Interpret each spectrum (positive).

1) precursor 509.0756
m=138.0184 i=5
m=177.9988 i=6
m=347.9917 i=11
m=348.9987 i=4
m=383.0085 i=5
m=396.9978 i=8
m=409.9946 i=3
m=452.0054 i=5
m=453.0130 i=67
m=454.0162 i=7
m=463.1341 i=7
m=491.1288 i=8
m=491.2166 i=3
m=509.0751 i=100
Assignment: Unknown. Retention time: 270 s.

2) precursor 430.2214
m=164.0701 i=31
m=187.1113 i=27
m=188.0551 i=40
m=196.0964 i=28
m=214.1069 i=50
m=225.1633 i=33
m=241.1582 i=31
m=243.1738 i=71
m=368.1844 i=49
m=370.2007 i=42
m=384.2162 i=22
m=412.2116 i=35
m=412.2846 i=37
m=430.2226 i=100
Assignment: C24H32NO6+; most likely C24H31NO6 as [M+H]+. No structure assigned. Confidence 0.97. Retention time: 270 s.
Peaks:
164.0701 C9H10NO2+
187.1113 C13H15O+
188.0551 C7H10NO5+
196.0964 C10H14NO3+
214.1069 C10H16NO4+
225.1633 C17H21+
241.1582 C17H21O+
243.1738 C17H23O+
368.1844 C22H26NO4+ loss of C2H6O2
370.2007 C22H28NO4+ loss of C2H4O2
384.2162 C23H30NO4+ loss of CH2O2
412.2116 C24H30NO5+ loss of H2O
430.2226 C24H32NO6+ (precursor)

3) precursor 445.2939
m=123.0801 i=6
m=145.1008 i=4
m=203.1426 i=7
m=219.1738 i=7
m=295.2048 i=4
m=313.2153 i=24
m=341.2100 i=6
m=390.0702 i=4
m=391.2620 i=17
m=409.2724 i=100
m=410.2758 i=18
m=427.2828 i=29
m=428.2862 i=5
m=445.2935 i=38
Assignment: Composition C27H41O5+; not identified further. Confidence 1.00. Retention time: 273 s.
Peaks:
123.0801 C8H11O+
203.1426 C14H19O+
219.1738 C15H23O+
295.2048 C21H27O+
313.2153 C21H29O2+
341.2100 C22H29O3+
391.2620 C27H35O2+ loss of 3 H2O
409.2724 C27H37O3+ loss of 2 H2O
427.2828 C27H39O4+ loss of H2O
445.2935 C27H41O5+ (precursor)

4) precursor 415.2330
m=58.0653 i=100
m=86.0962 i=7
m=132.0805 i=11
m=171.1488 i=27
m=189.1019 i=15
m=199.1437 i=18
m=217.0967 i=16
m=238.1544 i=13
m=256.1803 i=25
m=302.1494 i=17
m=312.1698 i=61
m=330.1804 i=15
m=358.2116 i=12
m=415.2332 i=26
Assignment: Neutral formula C22H30N4O4 ([M+H]+); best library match Tentoxin, SMILES CC(C)CC1NC(=O)C(C)N(C)C(=O)CNC(=O)C(=Cc2ccccc2)N(C)C1=O. Stereochemistry is not determined. Compound class: Organic acids and derivatives > Carboxylic acids and derivatives. Retention time: 273 s.
Peaks:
58.0653 C3H8N+
86.0962 C5H12N+
132.0805 C9H10N+
171.1488 C9H19N2O+
189.1019 C11H13N2O+
199.1437 C10H19N2O2+
217.0967 C12H13N2O2+
238.1544 C12H20N3O2+
256.1803 C16H22N3+
302.1494 C16H20N3O3+
312.1698 C18H22N3O2+
330.1804 C18H24N3O3+ loss of C4H7NO
358.2116 C20H28N3O3+ loss of C2H3NO
415.2332 C22H31N4O4+ (precursor)

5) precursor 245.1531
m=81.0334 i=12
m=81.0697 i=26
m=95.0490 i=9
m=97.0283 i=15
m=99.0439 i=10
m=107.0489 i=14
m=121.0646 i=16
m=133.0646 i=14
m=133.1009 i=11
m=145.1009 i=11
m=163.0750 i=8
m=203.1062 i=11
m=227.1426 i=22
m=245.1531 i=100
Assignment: Composition C16H21O2+; not identified further. Confidence 0.99. Retention time: 275 s.
Peaks:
81.0334 C5H5O+
81.0697 C6H9+
95.0490 C6H7O+
97.0283 C5H5O2+
99.0439 C5H7O2+
107.0489 C7H7O+
121.0646 C8H9O+
133.0646 C9H9O+
133.1009 C10H13+
145.1009 C11H13+
163.0750 C10H11O2+ loss of C6H10
203.1062 C13H15O2+ loss of C3H6
227.1426 C16H19O+ loss of H2O
245.1531 C16H21O2+ (precursor)

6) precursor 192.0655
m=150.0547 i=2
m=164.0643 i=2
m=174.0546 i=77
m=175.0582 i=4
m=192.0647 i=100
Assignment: Composition C10H10NO3+; not identified further. Confidence 1.00. Retention time: 275 s.
Peaks:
174.0546 C10H8NO2+ loss of H2O
192.0647 C10H10NO3+ (precursor)

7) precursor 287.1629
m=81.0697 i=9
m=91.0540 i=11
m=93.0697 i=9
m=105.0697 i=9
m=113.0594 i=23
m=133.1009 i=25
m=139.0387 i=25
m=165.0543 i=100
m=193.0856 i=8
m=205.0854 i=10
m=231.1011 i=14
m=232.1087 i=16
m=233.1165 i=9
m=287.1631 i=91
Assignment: Composition C18H23O3+; not identified further. Confidence 0.99. Retention time: 276 s.
Peaks:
81.0697 C6H9+
91.0540 C7H7+
93.0697 C7H9+
105.0697 C8H9+
113.0594 C6H9O2+
133.1009 C10H13+
139.0387 C7H7O3+
165.0543 C9H9O3+
193.0856 C11H13O3+ loss of C7H10
205.0854 C12H13O3+ loss of C6H10
231.1011 C14H15O3+ loss of C4H8
232.1087 C14H16O3+•
233.1165 C14H17O3+ loss of C4H6
287.1631 C18H23O3+ (precursor)

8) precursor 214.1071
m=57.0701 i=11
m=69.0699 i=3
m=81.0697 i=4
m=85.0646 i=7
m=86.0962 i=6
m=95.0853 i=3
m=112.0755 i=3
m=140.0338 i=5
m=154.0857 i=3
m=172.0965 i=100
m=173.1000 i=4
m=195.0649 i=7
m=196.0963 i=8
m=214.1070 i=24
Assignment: Composition C10H16NO4+; not identified further. Confidence 1.00. Retention time: 277 s.
Peaks:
57.0701 C4H9+
85.0646 C5H9O+
86.0962 C5H12N+
140.0338 C6H6NO3+ loss of C4H10O
172.0965 C8H14NO3+ loss of C2H2O
196.0963 C10H14NO3+ loss of H2O
214.1070 C10H16NO4+ (precursor)

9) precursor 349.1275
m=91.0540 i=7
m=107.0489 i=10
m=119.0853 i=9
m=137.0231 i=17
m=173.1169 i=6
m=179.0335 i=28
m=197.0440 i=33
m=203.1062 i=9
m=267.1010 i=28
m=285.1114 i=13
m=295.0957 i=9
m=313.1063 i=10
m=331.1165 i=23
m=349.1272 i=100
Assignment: Composition C18H21O7+; not identified further. Confidence 0.98. Retention time: 277 s.
Peaks:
91.0540 C7H7+
107.0489 C7H7O+
119.0853 C9H11+
137.0231 C7H5O3+
179.0335 C9H7O4+
197.0440 C9H9O5+
203.1062 C13H15O2+
267.1010 C17H15O3+ loss of CH6O4
285.1114 C17H17O4+ loss of CH2O2 + H2O
295.0957 C18H15O4+ loss of 3 H2O
313.1063 C18H17O5+ loss of 2 H2O
331.1165 C18H19O6+ loss of H2O
349.1272 C18H21O7+ (precursor)

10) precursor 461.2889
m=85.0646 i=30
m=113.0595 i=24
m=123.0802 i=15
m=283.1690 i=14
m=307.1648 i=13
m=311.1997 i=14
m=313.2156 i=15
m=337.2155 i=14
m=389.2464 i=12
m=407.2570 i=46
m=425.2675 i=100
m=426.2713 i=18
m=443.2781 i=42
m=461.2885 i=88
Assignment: Composition C27H41O6+; not identified further. Class: Steroids and steroid derivatives. Confidence 0.98. Retention time: 277 s.
Peaks:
85.0646 C5H9O+
113.0595 C6H9O2+
123.0802 C8H11O+
283.1690 C19H23O2+
311.1997 C21H27O2+
313.2156 C21H29O2+
389.2464 C27H33O2+ loss of H8O4
407.2570 C27H35O3+ loss of 3 H2O
425.2675 C27H37O4+ loss of 2 H2O
443.2781 C27H39O5+ loss of H2O
461.2885 C27H41O6+ (precursor)

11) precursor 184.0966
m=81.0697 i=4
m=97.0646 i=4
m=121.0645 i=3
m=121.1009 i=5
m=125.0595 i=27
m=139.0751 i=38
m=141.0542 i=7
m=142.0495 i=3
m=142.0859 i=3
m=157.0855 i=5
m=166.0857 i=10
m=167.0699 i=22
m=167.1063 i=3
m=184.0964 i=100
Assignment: C9H14NO3+; most likely C9H13NO3 as [M+H]+. No structure assigned. Confidence 0.91. Retention time: 278 s.
Peaks:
81.0697 C6H9+
97.0646 C6H9O+ loss of C3H5NO2
121.0645 C8H9O+ loss of CH5NO2
125.0595 C7H9O2+ loss of C2H5NO
139.0751 C8H11O2+ loss of CH3NO
141.0542 C7H9O3+ loss of C2H5N
142.0495 C6H8NO3+ loss of C3H6
142.0859 C7H12NO2+ loss of C2H2O
157.0855 C8H13O3+ loss of HCN
166.0857 C9H12NO2+ loss of H2O
167.0699 C9H11O3+ loss of NH3
184.0964 C9H14NO3+ (precursor)
Chance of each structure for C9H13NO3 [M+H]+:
3-Aipta, CC(=O)C1=C(O)C(C(C)C)NC1=O, p=0.15
other, p=0.85

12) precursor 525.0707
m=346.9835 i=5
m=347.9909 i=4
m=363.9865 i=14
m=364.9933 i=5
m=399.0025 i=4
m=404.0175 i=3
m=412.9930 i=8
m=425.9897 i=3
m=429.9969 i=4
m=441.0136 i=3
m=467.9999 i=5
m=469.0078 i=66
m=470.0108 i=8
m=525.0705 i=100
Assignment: Unassigned. Retention time: 278 s.

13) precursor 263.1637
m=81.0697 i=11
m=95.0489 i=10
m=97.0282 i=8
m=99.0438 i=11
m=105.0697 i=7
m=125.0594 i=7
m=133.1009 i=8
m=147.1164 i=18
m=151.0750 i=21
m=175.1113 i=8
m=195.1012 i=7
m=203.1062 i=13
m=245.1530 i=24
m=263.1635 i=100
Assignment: Composition C16H23O3+; not identified further. Confidence 0.99. Retention time: 278 s.
Peaks:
81.0697 C6H9+
95.0489 C6H7O+
97.0282 C5H5O2+
99.0438 C5H7O2+
105.0697 C8H9+
125.0594 C7H9O2+
133.1009 C10H13+
147.1164 C11H15+
151.0750 C9H11O2+
175.1113 C12H15O+ loss of C4H8O2
195.1012 C11H15O3+ loss of C5H8
203.1062 C13H15O2+ loss of C3H8O
245.1530 C16H21O2+ loss of H2O
263.1635 C16H23O3+ (precursor)

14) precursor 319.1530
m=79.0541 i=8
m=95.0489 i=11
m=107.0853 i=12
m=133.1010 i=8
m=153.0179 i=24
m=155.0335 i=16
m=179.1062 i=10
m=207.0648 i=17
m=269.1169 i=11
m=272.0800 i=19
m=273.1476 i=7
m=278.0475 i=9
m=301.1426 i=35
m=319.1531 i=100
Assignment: C18H23O5+; most likely C18H22O5 as [M+H]+. No structure assigned. Confidence 0.91. Retention time: 281 s.
Peaks:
79.0541 C6H7+
95.0489 C6H7O+
107.0853 C8H11+
133.1010 C10H13+
153.0179 C7H5O4+
155.0335 C7H7O4+
179.1062 C11H15O2+
207.0648 C11H11O4+
269.1169 C17H17O3+ loss of CH6O2
273.1476 C17H21O3+ loss of CH2O2
301.1426 C18H21O4+ loss of H2O
319.1531 C18H23O5+ (precursor)

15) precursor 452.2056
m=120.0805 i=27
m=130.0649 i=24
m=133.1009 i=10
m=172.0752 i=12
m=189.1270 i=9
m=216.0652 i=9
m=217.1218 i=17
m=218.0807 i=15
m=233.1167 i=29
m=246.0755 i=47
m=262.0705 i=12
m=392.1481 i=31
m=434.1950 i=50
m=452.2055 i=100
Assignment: Composition C26H30NO6+; not identified further. Confidence 0.97. Retention time: 281 s.
Peaks:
120.0805 C8H10N+
130.0649 C9H8N+
133.1009 C10H13+
172.0752 C11H10NO+
189.1270 C13H17O+
216.0652 C12H10NO3+
217.1218 C14H17O2+
218.0807 C12H12NO3+
233.1167 C14H17O3+
246.0755 C13H12NO4+
262.0705 C13H12NO5+
392.1481 C23H22NO5+ loss of C3H8O
434.1950 C26H28NO5+ loss of H2O
452.2055 C26H30NO6+ (precursor)

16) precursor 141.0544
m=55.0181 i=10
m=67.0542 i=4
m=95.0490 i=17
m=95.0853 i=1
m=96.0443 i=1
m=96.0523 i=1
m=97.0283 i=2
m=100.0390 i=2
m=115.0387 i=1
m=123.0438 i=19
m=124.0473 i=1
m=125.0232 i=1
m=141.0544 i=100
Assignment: Composition C7H9O3+; not identified further. Confidence 1.00. Retention time: 282 s.
Peaks:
55.0181 C3H3O+ loss of C4H6O2
67.0542 C5H7+ loss of C2H2O3
95.0490 C6H7O+ loss of CH2O2
97.0283 C5H5O2+ loss of C2H4O
115.0387 C5H7O3+ loss of C2H2
123.0438 C7H7O2+ loss of H2O
125.0232 C6H5O3+ loss of CH4
141.0544 C7H9O3+ (precursor)

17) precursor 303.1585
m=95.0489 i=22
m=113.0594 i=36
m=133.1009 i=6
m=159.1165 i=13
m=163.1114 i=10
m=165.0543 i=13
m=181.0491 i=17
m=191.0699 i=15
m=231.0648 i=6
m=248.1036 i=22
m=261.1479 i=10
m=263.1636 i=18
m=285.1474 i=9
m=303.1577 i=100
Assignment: Composition C18H23O4+; not identified further. Confidence 0.99. Retention time: 282 s.
Peaks:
95.0489 C6H7O+
113.0594 C6H9O2+
133.1009 C10H13+
159.1165 C12H15+
163.1114 C11H15O+
165.0543 C9H9O3+
181.0491 C9H9O4+
191.0699 C11H11O3+
231.0648 C13H11O4+ loss of C5H12
248.1036 C14H16O4+•
261.1479 C16H21O3+ loss of C2H2O
285.1474 C18H21O3+ loss of H2O
303.1577 C18H23O4+ (precursor)

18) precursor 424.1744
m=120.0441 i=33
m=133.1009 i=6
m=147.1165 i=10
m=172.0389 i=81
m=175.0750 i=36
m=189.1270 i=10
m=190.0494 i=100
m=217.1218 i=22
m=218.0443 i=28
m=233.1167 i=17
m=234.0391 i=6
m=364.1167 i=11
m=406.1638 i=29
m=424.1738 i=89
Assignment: C24H26NO6+; most likely C24H25NO6 as [M+H]+. No structure assigned. Confidence 0.89. Retention time: 283 s.
Peaks:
120.0441 C7H6NO+
133.1009 C10H13+
147.1165 C11H15+
172.0389 C10H6NO2+
175.0750 C11H11O2+
189.1270 C13H17O+
190.0494 C10H8NO3+
217.1218 C14H17O2+
218.0443 C11H8NO4+
233.1167 C14H17O3+
234.0391 C11H8NO5+
364.1167 C21H18NO5+ loss of C3H8O
406.1638 C24H24NO5+ loss of H2O
424.1738 C24H26NO6+ (precursor)

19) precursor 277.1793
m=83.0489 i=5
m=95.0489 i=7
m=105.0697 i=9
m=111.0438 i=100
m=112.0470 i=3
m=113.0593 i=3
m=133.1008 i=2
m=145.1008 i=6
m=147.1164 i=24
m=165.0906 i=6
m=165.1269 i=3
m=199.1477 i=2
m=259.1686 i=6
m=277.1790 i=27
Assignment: Composition C17H25O3+; not identified further. Confidence 0.99. Retention time: 285 s.
Peaks:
83.0489 C5H7O+
95.0489 C6H7O+
105.0697 C8H9+
111.0438 C6H7O2+
145.1008 C11H13+
147.1164 C11H15+
165.0906 C10H13O2+
259.1686 C17H23O2+ loss of H2O
277.1790 C17H25O3+ (precursor)

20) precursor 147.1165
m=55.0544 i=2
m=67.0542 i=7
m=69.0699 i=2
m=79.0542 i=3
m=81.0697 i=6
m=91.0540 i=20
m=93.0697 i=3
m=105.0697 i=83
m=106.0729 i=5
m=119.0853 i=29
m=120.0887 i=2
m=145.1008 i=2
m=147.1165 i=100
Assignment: Composition C11H15+; not identified further. Confidence 1.00. Retention time: 286 s.
Peaks:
67.0542 C5H7+ loss of C6H8
81.0697 C6H9+ loss of C5H6
91.0540 C7H7+ loss of C4H8
93.0697 C7H9+ loss of C4H6
105.0697 C8H9+ loss of C3H6
119.0853 C9H11+ loss of C2H4
147.1165 C11H15+ (precursor)

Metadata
Sample origin: Alternaria
Mass spectrometer: Q Exactive
Extract: ethyl acetate
Material: fungal culture extract
Time: 3 weeks
Method: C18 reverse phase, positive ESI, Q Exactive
Study: Chemical and Genetic Fungal Diversity
